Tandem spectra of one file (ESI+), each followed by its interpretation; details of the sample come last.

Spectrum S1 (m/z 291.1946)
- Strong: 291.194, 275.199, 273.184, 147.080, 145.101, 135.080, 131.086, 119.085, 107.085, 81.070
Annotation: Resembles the [M+H-H2O]+ spectrum of FA 18:3;O2 (m/z 293.2111); the precursor differs by -H2. That gives C18H27O3+. The link is tentative. Elutes at 249 s.
Peak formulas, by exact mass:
  291.194 precursor
  273.184 C18H25O2+ loss of H2O
  147.080 C10H11O+
  145.101 C11H13+
  135.080 C9H11O+
  131.086 C10H11+
  119.085 C9H11+
  107.085 C8H11+
  81.070 C6H9+

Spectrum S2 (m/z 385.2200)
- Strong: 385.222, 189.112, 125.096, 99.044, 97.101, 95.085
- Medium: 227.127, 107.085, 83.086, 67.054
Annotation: Composition C20H33O7+; not identified further. This ion alone may not settle the call. Confidence 0.90. Elutes at 236 s.
Peak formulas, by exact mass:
  385.222 precursor
  227.127 C12H19O4+
  189.112 C9H17O4+
  107.085 C8H11+
  99.044 C5H7O2+
  97.101 C7H13+
  95.085 C7H11+
  83.086 C6H11+
  67.054 C5H7+

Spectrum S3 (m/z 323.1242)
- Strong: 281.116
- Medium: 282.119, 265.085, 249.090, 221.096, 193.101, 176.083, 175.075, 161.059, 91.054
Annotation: Composition C20H19O4+; not identified further. Confidence 0.99. Elutes at 229 s.
Peak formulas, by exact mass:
  281.116 C18H17O3+ loss of C2H2O
  265.085 C17H13O3+ loss of C3H6O
  249.090 C17H13O2+ loss of C3H6O2
  221.096 C16H13O+
  193.101 C15H13+
  175.075 C11H11O2+
  161.059 C10H9O2+
  91.054 C7H7+

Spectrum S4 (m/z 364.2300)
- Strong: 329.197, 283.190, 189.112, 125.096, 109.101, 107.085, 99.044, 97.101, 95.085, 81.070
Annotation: Composition C17H34NO7+; not identified further. Confidence 0.99. Elutes at 246 s.
Peak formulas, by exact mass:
  329.197 C17H29O6+ loss of H2O + NH3
  283.190 C16H27O4+ loss of CH7NO3
  189.112 C9H17O4+
  109.101 C8H13+
  107.085 C8H11+
  99.044 C5H7O2+
  97.101 C7H13+
  95.085 C7H11+
  81.070 C6H9+

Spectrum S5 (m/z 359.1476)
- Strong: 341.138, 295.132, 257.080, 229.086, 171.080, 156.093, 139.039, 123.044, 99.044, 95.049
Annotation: Composition C20H23O6+; not identified further. Confidence 0.97. Elutes at 229 s.
Peak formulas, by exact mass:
  341.138 C20H21O5+ loss of H2O
  295.132 C19H19O3+ loss of CH2O2 + H2O
  257.080 C15H13O4+
  229.086 C14H13O3+
  171.080 C12H11O+
  139.039 C7H7O3+
  123.044 C7H7O2+
  99.044 C5H7O2+
  95.049 C6H7O+
Candidates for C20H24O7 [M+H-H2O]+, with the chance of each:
  0.16 5alpha-Hydroxytriptolide, CC(C)C12OC1C1OC13C1(OC1CC1(O)C4=C(CCC13C)C(=O)OC4)C2O
  0.84 something else

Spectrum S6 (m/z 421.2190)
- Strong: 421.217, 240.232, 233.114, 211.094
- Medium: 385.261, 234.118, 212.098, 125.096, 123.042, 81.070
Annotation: Ion C21H34NaO7+, likely [M+Na]+ of C21H34O7; structure open. Confidence 0.92. Elutes at 251 s.
Peak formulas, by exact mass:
  421.217 precursor
  233.114 C12H18NaO3+
  211.094 C9H16NaO4+
  123.042 C5H8NaO2+
  81.070 C6H9+

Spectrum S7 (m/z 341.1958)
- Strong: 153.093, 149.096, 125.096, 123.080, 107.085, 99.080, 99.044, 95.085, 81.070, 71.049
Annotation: Composition C18H29O6+; not identified further. Confidence 0.98. Elutes at 240 s.
Peak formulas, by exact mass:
  149.096 C10H13O+
  107.085 C8H11+
  99.080 C6H11O+
  99.044 C5H7O2+
  95.085 C7H11+
  81.070 C6H9+
  71.049 C4H7O+

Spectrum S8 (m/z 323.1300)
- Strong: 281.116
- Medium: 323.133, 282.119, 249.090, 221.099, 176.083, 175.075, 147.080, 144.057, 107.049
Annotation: Composition C20H19O4+; not identified further. Confidence 0.99. Elutes at 218 s.
Peak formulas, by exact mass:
  281.116 C18H17O3+ loss of C2H2O
  249.090 C17H13O2+ loss of C3H6O2
  175.075 C11H11O2+
  147.080 C10H11O+
  107.049 C7H7O+

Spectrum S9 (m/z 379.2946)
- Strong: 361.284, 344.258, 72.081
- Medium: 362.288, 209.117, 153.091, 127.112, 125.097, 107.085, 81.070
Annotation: Ion formula probably C22H39N2O3+. Confidence 0.83. Elutes at 227 s.
Peak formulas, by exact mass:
  361.284 C22H37N2O2+ loss of H2O
  344.258 C22H34NO2+ loss of H2O + NH3
  209.117 C12H17O3+
  153.091 C9H13O2+
  127.112 C8H15O+
  107.085 C8H11+
  81.070 C6H9+
  72.081 C4H10N+

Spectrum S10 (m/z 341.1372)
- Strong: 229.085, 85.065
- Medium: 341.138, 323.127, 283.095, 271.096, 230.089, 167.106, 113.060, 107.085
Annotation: Composition C20H21O5+; not identified further. Confidence 0.99. Elutes at 235 s.
Peak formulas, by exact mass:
  341.138 precursor
  323.127 C20H19O4+ loss of H2O
  283.095 C17H15O4+ loss of C3H6O
  271.096 C16H15O4+ loss of C4H6O
  229.085 C14H13O3+
  167.106 C10H15O2+
  113.060 C6H9O2+
  107.085 C8H11+
  85.065 C5H9O+

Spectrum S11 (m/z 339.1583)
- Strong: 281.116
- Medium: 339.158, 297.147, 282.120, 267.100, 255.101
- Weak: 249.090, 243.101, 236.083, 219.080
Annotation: Composition C21H23O4+; not identified further. Confidence 0.99. Elutes at 230 s.
Peak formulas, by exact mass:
  339.158 precursor
  297.147 C19H21O3+ loss of C2H2O
  281.116 C18H17O3+ loss of C3H6O
  267.100 C17H15O3+ loss of C4H8O
  255.101 C16H15O3+ loss of C5H8O
  243.101 C15H15O3+ loss of C6H8O

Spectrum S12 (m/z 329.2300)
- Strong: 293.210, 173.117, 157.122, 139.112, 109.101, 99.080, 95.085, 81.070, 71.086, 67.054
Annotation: Ion C18H33O5+, likely [M+H]+ of C18H32O5; structure open. Confidence 0.83. Elutes at 238 s.
Peak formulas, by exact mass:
  293.210 C18H29O3+ loss of 2 H2O
  173.117 C9H17O3+
  157.122 C9H17O2+
  139.112 C9H15O+
  109.101 C8H13+
  99.080 C6H11O+
  95.085 C7H11+
  81.070 C6H9+
  71.086 C5H11+
  67.054 C5H7+

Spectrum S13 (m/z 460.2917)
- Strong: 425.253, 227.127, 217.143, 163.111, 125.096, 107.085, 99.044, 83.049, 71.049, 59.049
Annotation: Ion C23H42NO8+, likely [M+NH4]+ of C23H38O8; structure open. Confidence 0.97. Elutes at 248 s.
Peak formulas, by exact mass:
  425.253 C23H37O7+ loss of H2O + NH3
  227.127 C12H19O4+
  217.143 C11H21O4+
  163.111 C11H15O+
  107.085 C8H11+
  99.044 C5H7O2+
  83.049 C5H7O+
  71.049 C4H7O+
  59.049 C3H7O+

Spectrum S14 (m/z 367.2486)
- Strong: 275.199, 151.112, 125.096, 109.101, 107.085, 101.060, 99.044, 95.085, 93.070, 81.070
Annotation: Composition C21H35O5+; not identified further. Confidence 0.99. Elutes at 229 s.
Peak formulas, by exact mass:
  275.199 C18H27O2+ loss of C3H8O3
  151.112 C10H15O+
  109.101 C8H13+
  107.085 C8H11+
  101.060 C5H9O2+
  99.044 C5H7O2+
  95.085 C7H11+
  93.070 C7H9+
  81.070 C6H9+

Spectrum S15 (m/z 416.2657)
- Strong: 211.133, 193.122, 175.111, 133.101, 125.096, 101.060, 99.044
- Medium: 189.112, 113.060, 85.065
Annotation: Composition C21H38NO7+; not identified further. Confidence 0.98. Elutes at 252 s.
Peak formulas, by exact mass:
  211.133 C12H19O3+
  193.122 C12H17O2+
  189.112 C9H17O4+
  175.111 C12H15O+
  133.101 C10H13+
  113.060 C6H9O2+
  101.060 C5H9O2+
  99.044 C5H7O2+
  85.065 C5H9O+

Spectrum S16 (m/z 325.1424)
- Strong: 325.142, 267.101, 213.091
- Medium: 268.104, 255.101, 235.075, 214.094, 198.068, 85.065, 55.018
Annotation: Ion C20H21O4+, likely [M+H]+ of C20H20O4; structure open. Confidence 0.95. Elutes at 250 s.
Peak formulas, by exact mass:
  325.142 precursor
  267.101 C17H15O3+ loss of C3H6O
  255.101 C16H15O3+ loss of C4H6O
  235.075 C16H11O2+ loss of C4H10O2
  213.091 C14H13O2+
  85.065 C5H9O+
  55.018 C3H3O+

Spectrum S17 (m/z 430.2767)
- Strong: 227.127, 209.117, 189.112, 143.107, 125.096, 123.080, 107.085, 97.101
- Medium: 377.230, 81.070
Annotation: Ion C22H40NO7+, likely [M+NH4]+ of C22H36O7; structure open. Confidence 0.93. Elutes at 220 s.
Peak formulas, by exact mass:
  377.230 C22H33O5+ loss of 2 H2O + NH3
  227.127 C12H19O4+
  209.117 C12H17O3+
  189.112 C9H17O4+
  143.107 C8H15O2+
  107.085 C8H11+
  97.101 C7H13+
  81.070 C6H9+

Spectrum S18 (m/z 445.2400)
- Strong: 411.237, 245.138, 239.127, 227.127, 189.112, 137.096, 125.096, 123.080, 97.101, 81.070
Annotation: Composition C22H37O9+; not identified further. Confidence 0.90. Elutes at 245 s.
Peak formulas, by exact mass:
  245.138 C12H21O5+
  239.127 C13H19O4+
  227.127 C12H19O4+
  189.112 C9H17O4+
  137.096 C9H13O+
  97.101 C7H13+
  81.070 C6H9+

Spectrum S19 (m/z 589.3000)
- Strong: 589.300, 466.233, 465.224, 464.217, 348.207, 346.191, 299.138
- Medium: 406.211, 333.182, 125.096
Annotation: Ion C33H41N4O6+, likely [M+H]+ of C33H40N4O6; structure open. Class: Tetrapyrroles and derivatives. Confidence 0.92. Elutes at 219 s.
Peak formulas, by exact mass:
  589.300 precursor
  466.233 C26H32N3O5+
  465.224 C28H33O6+
  464.217 C26H30N3O5+
  406.211 C24H28N3O3+
  348.207 C22H26N3O+
  346.191 C22H24N3O+
  299.138 C17H19N2O3+

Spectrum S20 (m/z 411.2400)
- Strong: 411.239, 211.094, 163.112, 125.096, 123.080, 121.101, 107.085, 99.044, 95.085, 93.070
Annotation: Composition C22H35O7+; not identified further. Confidence 0.97. Elutes at 236 s.
Peak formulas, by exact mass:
  411.239 precursor
  163.112 C11H15O+
  121.101 C9H13+
  107.085 C8H11+
  99.044 C5H7O2+
  95.085 C7H11+
  93.070 C7H9+

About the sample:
Species: Homo sapiens
Acquired on: Q Exactive
Preparation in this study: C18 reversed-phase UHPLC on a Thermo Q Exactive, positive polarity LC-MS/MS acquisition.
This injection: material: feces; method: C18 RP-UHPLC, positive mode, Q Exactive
Title: ONR HumanStudy
